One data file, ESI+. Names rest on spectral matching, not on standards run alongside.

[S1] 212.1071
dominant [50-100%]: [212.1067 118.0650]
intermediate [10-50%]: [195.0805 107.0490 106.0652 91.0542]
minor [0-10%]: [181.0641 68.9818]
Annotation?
Ion formula C14H14NO+; adduct and structure open. Eluted at 402 s.
Fragment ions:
  m/z 91.0542 C7H7+ (C7H7NO lost)
  m/z 106.0652 C7H8N+ (C7H6O lost)
  m/z 107.0490 C7H7O+ (C7H7N lost)
  m/z 118.0650 C8H8N+ (C6H6O lost)
  m/z 181.0641 C13H9O+ (CH5N lost)
  m/z 195.0805 C14H11O+ (NH3 lost)
  m/z 212.1067 C14H14NO+ precursor

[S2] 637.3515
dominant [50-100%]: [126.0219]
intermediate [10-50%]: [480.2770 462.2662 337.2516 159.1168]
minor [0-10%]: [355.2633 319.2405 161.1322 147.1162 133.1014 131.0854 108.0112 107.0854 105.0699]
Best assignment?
Likely formula C33H49NO8S ([M+NH4]+, ion C33H53N2O8S+). Class: Steroids and steroid derivatives. Eluted at 407 s.
Fragment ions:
  m/z 105.0699 C8H9+
  m/z 107.0854 C8H11+
  m/z 108.0112 C2H6NO2S+
  m/z 126.0219 C2H8NO3S+
  m/z 131.0854 C10H11+
  m/z 133.1014 C10H13+
  m/z 147.1162 C11H15+
  m/z 159.1168 C12H15+
  m/z 161.1322 C12H17+
  m/z 319.2405 C16H35N2O2S+
  m/z 355.2633 C24H35O2+
  m/z 462.2662 C26H40NO4S+ (C7H13NO4 lost)
  m/z 480.2770 C26H42NO5S+ (C7H11NO3 lost)

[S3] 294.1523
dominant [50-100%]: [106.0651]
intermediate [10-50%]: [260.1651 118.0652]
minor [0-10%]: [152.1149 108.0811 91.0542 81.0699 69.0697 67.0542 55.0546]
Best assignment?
Likely formula C16H23NO2S ([M+H]+, ion C16H24NO2S+). Eluted at 417 s.
Fragment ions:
  m/z 55.0546 C4H7+
  m/z 67.0542 C5H7+
  m/z 69.0697 C5H9+
  m/z 81.0699 C6H9+
  m/z 91.0542 C7H7+
  m/z 106.0651 C7H8N+ (C9H16O2S lost)
  m/z 108.0811 C7H10N+ (C9H14O2S lost)
  m/z 118.0652 C8H8N+ (C8H16O2S lost)
  m/z 260.1651 C16H22NO2+ (H2S lost)

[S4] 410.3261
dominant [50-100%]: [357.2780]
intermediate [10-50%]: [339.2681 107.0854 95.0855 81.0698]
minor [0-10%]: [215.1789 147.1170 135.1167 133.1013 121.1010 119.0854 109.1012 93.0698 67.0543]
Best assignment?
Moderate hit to ChenoDeoxyCholic acid, CC(CCC(=O)O)C1CCC2C3C(O)CC4CC(O)CCC4(C)C3CCC12C; C24H40O4 as [M+NH4]+. The formula is firmer than the structure. Alternative with the same formula: Deoxycholic acid (CC(CCC(=O)O)C1CCC2C3CCC4CC(O)CCC4(C)C3CC(O)C12C). Eluted at 419 s.
Fragment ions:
  m/z 67.0543 C5H7+
  m/z 81.0698 C6H9+
  m/z 93.0698 C7H9+
  m/z 95.0855 C7H11+
  m/z 107.0854 C8H11+
  m/z 109.1012 C8H13+
  m/z 119.0854 C9H11+
  m/z 121.1010 C9H13+
  m/z 133.1013 C10H13+
  m/z 135.1167 C10H15+
  m/z 147.1170 C11H15+
  m/z 215.1789 C16H23+ (C8H21NO4 lost)
  m/z 339.2681 C24H35O+ (H9NO3 lost)
  m/z 357.2780 C24H37O2+ (2 H2O + NH3 lost)

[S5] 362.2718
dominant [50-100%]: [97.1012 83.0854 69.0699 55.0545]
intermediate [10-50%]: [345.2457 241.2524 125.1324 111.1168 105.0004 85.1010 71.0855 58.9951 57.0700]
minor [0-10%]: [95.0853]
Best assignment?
Ion formula C19H40NO3S+; adduct and structure open. Class: Carboxylic acids and derivatives. Eluted at 420 s.
Fragment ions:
  m/z 55.0545 C4H7+
  m/z 57.0700 C4H9+
  m/z 58.9951 C2H3S+
  m/z 69.0699 C5H9+
  m/z 71.0855 C5H11+
  m/z 83.0854 C6H11+
  m/z 85.1010 C6H13+
  m/z 95.0853 C7H11+
  m/z 97.1012 C7H13+
  m/z 105.0004 C3H5O2S+
  m/z 111.1168 C8H15+
  m/z 125.1324 C9H17+
  m/z 241.2524 C16H33O+ (C3H7NO2S lost)
  m/z 345.2457 C19H37O3S+ (NH3 lost)

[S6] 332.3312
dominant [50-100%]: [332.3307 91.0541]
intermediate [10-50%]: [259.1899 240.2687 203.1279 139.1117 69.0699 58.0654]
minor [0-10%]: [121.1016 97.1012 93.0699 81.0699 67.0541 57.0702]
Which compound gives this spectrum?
Ion formula C23H42N+; adduct and structure open. Eluted at 431 s.
Fragment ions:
  m/z 57.0702 C4H9+
  m/z 58.0654 C3H8N+
  m/z 67.0541 C5H7+
  m/z 69.0699 C5H9+
  m/z 81.0699 C6H9+
  m/z 91.0541 C7H7+
  m/z 93.0699 C7H9+
  m/z 97.1012 C7H13+
  m/z 121.1016 C9H13+
  m/z 240.2687 C16H34N+ (C7H8 lost)
  m/z 332.3307 C23H42N+ precursor

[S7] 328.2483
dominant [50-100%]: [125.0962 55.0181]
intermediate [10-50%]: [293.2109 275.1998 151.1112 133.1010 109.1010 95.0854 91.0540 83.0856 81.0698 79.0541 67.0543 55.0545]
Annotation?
Ion formula C18H34NO4+; adduct and structure open. Eluted at 436 s.
Fragment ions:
  m/z 55.0181 C3H3O+
  m/z 55.0545 C4H7+
  m/z 67.0543 C5H7+
  m/z 79.0541 C6H7+
  m/z 81.0698 C6H9+
  m/z 83.0856 C6H11+
  m/z 91.0540 C7H7+
  m/z 95.0854 C7H11+
  m/z 109.1010 C8H13+
  m/z 125.0962 C8H13O+
  m/z 133.1010 C10H13+ (C8H21NO4 lost)
  m/z 151.1112 C10H15O+ (C8H19NO3 lost)
  m/z 275.1998 C18H27O2+ (2 H2O + NH3 lost)
  m/z 293.2109 C18H29O3+ (H2O + NH3 lost)

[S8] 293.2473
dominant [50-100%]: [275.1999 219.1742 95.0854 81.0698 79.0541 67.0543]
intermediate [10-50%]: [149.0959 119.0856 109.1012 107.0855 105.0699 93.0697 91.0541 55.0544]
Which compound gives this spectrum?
Ion formula C19H33O2+; adduct and structure open. Eluted at 437 s.
Fragment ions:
  m/z 55.0544 C4H7+
  m/z 67.0543 C5H7+
  m/z 79.0541 C6H7+
  m/z 81.0698 C6H9+
  m/z 91.0541 C7H7+
  m/z 93.0697 C7H9+
  m/z 95.0854 C7H11+ (C12H22O2 lost)
  m/z 105.0699 C8H9+ (C11H24O2 lost)
  m/z 107.0855 C8H11+ (C11H22O2 lost)
  m/z 109.1012 C8H13+ (C11H20O2 lost)
  m/z 119.0856 C9H11+ (C10H22O2 lost)
  m/z 149.0959 C10H13O+ (C9H20O lost)
  m/z 219.1742 C15H23O+ (C4H10O lost)

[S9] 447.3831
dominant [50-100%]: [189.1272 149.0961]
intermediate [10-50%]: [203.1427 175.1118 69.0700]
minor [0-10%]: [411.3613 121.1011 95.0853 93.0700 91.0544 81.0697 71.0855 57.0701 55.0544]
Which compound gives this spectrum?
Ion formula C29H51O3+; adduct and structure open. Class: Prenol lipids. Eluted at 441 s.
Fragment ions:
  m/z 55.0544 C4H7+
  m/z 57.0701 C4H9+
  m/z 69.0700 C5H9+
  m/z 71.0855 C5H11+
  m/z 81.0697 C6H9+
  m/z 91.0544 C7H7+
  m/z 93.0700 C7H9+
  m/z 95.0853 C7H11+
  m/z 121.1011 C9H13+
  m/z 149.0961 C10H13O+
  m/z 175.1118 C12H15O+
  m/z 189.1272 C13H17O+
  m/z 203.1427 C14H19O+
  m/z 411.3613 C29H47O+ (2 H2O lost)

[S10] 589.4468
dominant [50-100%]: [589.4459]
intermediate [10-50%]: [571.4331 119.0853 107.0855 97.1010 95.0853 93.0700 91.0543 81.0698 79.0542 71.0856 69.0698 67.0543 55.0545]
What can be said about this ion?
Ion formula C36H61O6+; adduct and structure open. Eluted at 447 s.
Fragment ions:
  m/z 55.0545 C4H7+
  m/z 67.0543 C5H7+
  m/z 69.0698 C5H9+
  m/z 71.0856 C5H11+
  m/z 79.0542 C6H7+
  m/z 81.0698 C6H9+
  m/z 91.0543 C7H7+
  m/z 93.0700 C7H9+
  m/z 95.0853 C7H11+
  m/z 97.1010 C7H13+
  m/z 107.0855 C8H11+
  m/z 119.0853 C9H11+
  m/z 589.4459 C36H61O6+ precursor

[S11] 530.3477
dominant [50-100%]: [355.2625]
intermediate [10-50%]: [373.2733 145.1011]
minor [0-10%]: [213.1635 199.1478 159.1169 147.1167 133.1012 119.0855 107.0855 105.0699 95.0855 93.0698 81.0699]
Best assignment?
Ion formula C31H48NO6+; adduct and structure open. Class: Steroids and steroid derivatives. Eluted at 458 s.
Fragment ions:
  m/z 81.0699 C6H9+
  m/z 93.0698 C7H9+
  m/z 95.0855 C7H11+
  m/z 105.0699 C8H9+
  m/z 107.0855 C8H11+
  m/z 119.0855 C9H11+
  m/z 133.1012 C10H13+
  m/z 145.1011 C11H13+
  m/z 147.1167 C11H15+
  m/z 159.1169 C12H15+
  m/z 199.1478 C15H19+
  m/z 213.1635 C16H21+
  m/z 355.2625 C24H35O2+ (C7H13NO4 lost)
  m/z 373.2733 C24H37O3+ (C7H11NO3 lost)

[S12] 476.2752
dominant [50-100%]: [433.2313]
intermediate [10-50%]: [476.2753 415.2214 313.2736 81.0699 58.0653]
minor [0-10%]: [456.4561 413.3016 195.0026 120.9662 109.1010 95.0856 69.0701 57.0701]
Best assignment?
Tentative: LPE 16:0 (C21H44NO7P, [M+Na]+). The spectrum gives chain length, not branching or attachment site. Compound class: lysophosphatidylethanolamine. Eluted at 460 s.
Fragment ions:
  m/z 57.0701 C4H9+
  m/z 69.0701 C5H9+
  m/z 81.0699 C6H9+
  m/z 95.0856 C7H11+
  m/z 109.1010 C8H13+
  m/z 195.0026 C3H9NaO6P+
  m/z 313.2736 C19H37O3+ (C2H7NNaO4P lost)
  m/z 415.2214 C19H37NaO6P+ (C2H7NO lost)
  m/z 433.2313 C19H39NaO7P+ (C2H5N lost)
  m/z 476.2753 C21H44NNaO7P+ precursor

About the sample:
Source: Mus musculus
Acquired on: Q Exactive
Study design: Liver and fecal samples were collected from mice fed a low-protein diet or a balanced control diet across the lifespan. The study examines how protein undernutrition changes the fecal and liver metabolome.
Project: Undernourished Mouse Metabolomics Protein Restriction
